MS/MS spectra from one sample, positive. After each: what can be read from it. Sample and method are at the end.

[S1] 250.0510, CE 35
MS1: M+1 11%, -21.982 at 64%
250.0511 [100] = precursor, 160.9670 [47] = C3H6KO3S+ (loss of C4H11NO), 206.0717 [11], 124.8811 [7]
ID: Composition C7H17KNO4S+; not identified further. Another ion of the same compound would help confirm this. Estimated probability 0.98. Retention 0.4 min.

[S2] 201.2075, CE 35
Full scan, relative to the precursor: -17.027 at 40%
184.1812 [100] = C10H22N3+ (loss of NH3), 58.0660 [89] = C3H8N+ (loss of C7H17N3), 72.0816 [46] = C4H10N+ (loss of C6H15N3), 167.1546 [38], 184.1339 [34], 84.0814 [32] = C5H10N+ (loss of C5H15N3),
141.0914 [30], 81.0706 [25] = C6H9+ (loss of C4H16N4), 187.8757 [25], 129.0521 [24], 165.9068 [23]
ID: C10H25N4+; most likely C10H24N4 as [M+H]+. No structure assigned. Class: Organonitrogen compounds. Estimated probability 0.94. Retention 0.8 min.
Structure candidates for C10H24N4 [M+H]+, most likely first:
Cyclam, C1CNCCNCCCNCCNC1, p=29%
3-[4-(3-aminopropyl)piperazin-1-yl]propan-1-amine, NCCCN1CCN(CCCN)CC1, p=12%
not listed, p=59%

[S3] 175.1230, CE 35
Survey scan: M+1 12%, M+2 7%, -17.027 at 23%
175.1231 [100] = precursor, 146.0840 [4] = C9H10N2+•, 160.0997 [3] = C10H12N2+•
ID: C11H15N2+; most likely C11H14N2 as [M+H]+. No structure assigned. Estimated probability 0.90. Retention 1.1 min.
Structure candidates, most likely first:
6-methyl-2-propyl-1H-benzimidazole, CCCc1nc2ccc(C)cc2[nH]1 as [M+H]+, p=19%
1-ethyl-2,3-dimethylbenzimidazol-3-ium, CCn1c(C)[n+](C)c2ccccc21 as [M]+, p=3%
not listed, p=78%

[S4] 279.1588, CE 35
149.0235 [100] = C8H5O3+ (loss of C8H18O), 218.9855 [28], 57.0708 [10] = C4H9+, 81.0706 [6] = C6H9+ (loss of C10H14O4), 200.2067 [6], 63.8913 [6],
51.9131 [5]
ID: C16H23O4+; most likely C16H22O4 as [M+H]+. No structure assigned. Class: Benzene and substituted derivatives. Estimated probability 0.95. Retention 1.2 min.
Structure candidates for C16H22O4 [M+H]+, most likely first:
Dibutyl phthalate, CCCCOC(=O)c1ccccc1C(=O)OCCCC, p=30%
Diisobutyl phthalate, CC(C)COC(=O)c1ccccc1C(=O)OCC(C)C, p=8%
Octyl hydrogen phthalate, CCCCCCCCOC(=O)c1ccccc1C(=O)O, p=4%
not listed, p=58%

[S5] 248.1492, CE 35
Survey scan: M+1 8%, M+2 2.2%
129.0549 [100] = C6H9O3+ (loss of C5H13NO2), 101.0238 [46] = C4H5O3+ (loss of C7H17NO2), 225.0431 [11], 87.0448 [8] = C4H7O2+ (loss of C7H15NO3), 189.1640 [7], 128.9538 [7],
107.9674 [6], 133.1016 [6] = C10H13+ (loss of CH9NO5), 85.0291 [4] = C4H5O2+ (loss of C7H17NO3), 162.9288 [4], 147.0655 [4] = C6H11O4+ (loss of C5H11NO), 147.1169 [4],
129.0911 [4], 73.0290 [3], 166.1976 [3], 244.0405 [3], 120.8485 [3], 151.1914 [2]
ID: Composition C11H22NO5+; not identified further. Estimated probability 0.97. Retention 1.5 min.

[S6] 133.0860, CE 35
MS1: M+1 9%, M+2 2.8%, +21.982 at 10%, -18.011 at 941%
87.0447 [100] = C4H7O2+ (loss of C2H6O), 115.0758 [8] = C6H11O2+ (loss of H2O), 72.0815 [8], 105.0705 [6], 61.0114 [5], 86.0880 [5]
ID: Composition C6H13O3+; not identified further. May be an in-source fragment. Estimated probability 1.00. Retention 1.5 min.

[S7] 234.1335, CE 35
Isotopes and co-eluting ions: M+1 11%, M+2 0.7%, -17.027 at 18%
115.0757 [100] = C6H11O2+ (loss of C4H9NO3), 87.0447 [49] = C4H7O2+ (loss of C6H13NO3), 144.9931 [34], 115.0393 [11] = C5H7O3+ (loss of C5H13NO2), 112.0735 [7], 178.1226 [4],
133.0496 [3], 102.0553 [2], 128.9537 [2], 186.9347 [1], 219.2183 [1], 195.0002 [1],
85.9576 [1], 60.0057 [1], 85.0290 [1], 83.0247 [1]
ID: Composition C10H20NO5+; not identified further. Estimated probability 0.95. Retention 1.6 min.

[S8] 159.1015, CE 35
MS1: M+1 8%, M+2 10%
85.0654 [100] = C5H9O+ (loss of C3H6O2), 85.0291 [72] = C4H5O2+ (loss of C4H10O), 57.0343 [30] = C3H5O+ (loss of C5H10O2), 159.1017 [5] = precursor, 96.0531 [4], 142.0044 [2],
135.9699 [1], 117.9599 [1], 106.0486 [1], 131.0706 [1]
ID: Composition C8H15O3+; not identified further. Estimated probability 0.98. Retention 1.6 min.

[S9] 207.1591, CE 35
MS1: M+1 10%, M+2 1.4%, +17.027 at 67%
89.0603 [100] = C4H9O2+ (loss of C6H14O2), 57.0707 [22] = C4H9+ (loss of C6H14O4), 101.0966 [18] = C6H13O+ (loss of C4H10O3), 133.0861 [16] = C6H13O3+ (loss of C4H10O), 151.0966 [16] = C6H15O4+ (loss of C4H8), 55.0551 [9] = C4H7+ (loss of C6H16O4),
107.0707 [8] = C4H11O3+ (loss of C6H12O), 83.0862 [6] = C6H11+ (loss of C4H12O4), 145.1224 [5] = C8H17O2+ (loss of C2H6O2), 207.1590 [5] = precursor, 130.0863 [4], 73.0656 [3],
142.1227 [2], 190.0862 [1], 99.0445 [1], 184.0432 [1], 146.0603 [1], 59.0499 [1]
ID: Composition C10H23O4+; not identified further. Class: Organooxygen compounds. Estimated probability 1.00. Retention 1.7 min.

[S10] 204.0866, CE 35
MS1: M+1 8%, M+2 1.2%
85.0290 [100] = C4H5O2+ (loss of C4H9NO3), 103.0394 [54] = C4H7O3+ (loss of C4H7NO2), 102.0554 [23] = C4H8NO2+ (loss of C4H6O3), 204.0868 [19] = precursor, 84.0451 [6] = C4H6NO+ (loss of C4H8O4), 187.0603 [2],
57.0343 [2], 101.0601 [2], 85.0651 [1], 76.0519 [1], 72.9222 [1], 91.0087 [1]
ID: Composition C8H14NO5+; not identified further. Estimated probability 0.98. Retention 1.7 min.

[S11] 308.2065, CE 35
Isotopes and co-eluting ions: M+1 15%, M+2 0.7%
159.1017 [100] = C8H15O3+ (loss of C6H15NO3), 129.0547 [65] = C6H9O3+ (loss of C8H21NO3), 85.0290 [46] = C4H5O2+, 85.0654 [41] = C5H9O+, 131.0704 [22] = C6H11O3+ (loss of C8H19NO3), 87.0447 [21] = C4H7O2+,
291.1800 [10], 217.9063 [10], 115.0756 [7] = C6H11O2+ (loss of C8H19NO4), 57.0343 [6] = C3H5O+, 89.0603 [5] = C4H9O2+, 217.9188 [5],
85.0681 [5], 173.0812 [4], 101.0966 [4], 258.8761 [3], 217.1070 [3], 79.0979 [3]
ID: C14H30NO6+; most likely C14H26O6 as [M+NH4]+. No structure assigned. Estimated probability 0.95. Retention 1.7 min.
Structure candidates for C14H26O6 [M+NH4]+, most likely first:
2-[2-(2-butoxyethoxy)ethoxy]ethyl 3-oxobutanoate, CCCCOCCOCCOCCOC(=O)CC(C)=O, p=18%
not listed, p=82%

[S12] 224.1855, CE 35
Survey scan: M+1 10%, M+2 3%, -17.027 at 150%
89.0603 [100] = C4H9O2+ (loss of C6H17NO2), 207.1591 [77] = C10H23O4+ (loss of NH3), 151.0966 [45] = C6H15O4+ (loss of C4H11N), 168.1018 [40], 141.0464 [35], 140.1072 [32],
133.0861 [29], 142.0498 [27], 101.0965 [21] = C6H13O+ (loss of C4H13NO3), 151.0755 [21], 145.1224 [20] = C8H17O2+ (loss of C2H9NO2), 196.1697 [19],
57.0707 [14] = C4H9+ (loss of C6H17NO4), 124.0394 [13], 55.0550 [13] = C4H7+ (loss of C6H19NO4), 83.0863 [11] = C6H11+ (loss of C4H15NO4), 123.0359 [10], 107.0705 [8] = C4H11O3+ (loss of C6H15NO)
ID: Composition C10H26NO4+; not identified further. Class: Organooxygen compounds. Estimated probability 1.00. Retention 1.7 min.

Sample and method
Instrument: Q Exactive
Preparation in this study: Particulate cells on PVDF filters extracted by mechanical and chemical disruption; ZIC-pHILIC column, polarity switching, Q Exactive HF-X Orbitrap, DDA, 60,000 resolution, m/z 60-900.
Run details: material: standard mix of compounds in water; run type: standard; method: HILIC positive mode DDA; chromatography: HILIC; SeQuant ZIC- pHILIC (150 x 2.1mm,5um); sample source: Standards
Data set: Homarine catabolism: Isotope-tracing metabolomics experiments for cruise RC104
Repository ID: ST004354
